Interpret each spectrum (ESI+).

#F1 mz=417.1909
139.0755 100 C8H11O2+
181.0496 72 C9H9O4+
209.1171 68 C12H17O3+
165.0547 54 C9H9O3+
124.0521 53 C7H8O2+•
209.0812 45 C11H13O4+
317.1382 42 C18H21O5+ loss of C5H8O2
194.0936 32 C11H14O3+•
195.0653 29 C10H11O4+
181.0855 28 C10H13O3+
Assignment: Ion C23H29O7+, likely [M+H]+ of C23H28O7; structure open. Confidence 0.81. CE 27.5.

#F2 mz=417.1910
165.0548 100 C9H9O3+
195.0653 80 C10H11O4+
249.1121 60 C14H17O4+ loss of C9H12O3
279.1228 49 C15H19O5+ loss of C8H10O2
171.1169 46 C13H15+
277.1950 31 C21H25+ loss of C2H4O7
221.1328 20 C17H17+ loss of C6H12O7
143.0856 19 C11H11+
95.0861 16 C7H11+
156.0933 13 C12H12+•
Assignment: Ion formula probably C23H29O7+. Confidence 0.82. CE 27.5.

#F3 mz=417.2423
417.2433 100 C28H33O3+ (precursor)
399.2320 82 C28H31O2+ loss of H2O
155.0855 55 C12H11+
83.0498 27 C5H7O+
245.1327 24 C19H17+ loss of C9H16O3
259.1482 23 C20H19+ loss of C8H14O3
207.1168 21 C16H15+
260.1557 21 C20H20+•
193.1011 19 C15H13+
229.1011 19 C18H13+ loss of C10H20O3
Assignment: Ion formula probably C28H33O3+. Confidence 0.77. CE 27.5.

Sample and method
Study organism: Schisandra chinensis
Instrument: Q Exactive
Dataset: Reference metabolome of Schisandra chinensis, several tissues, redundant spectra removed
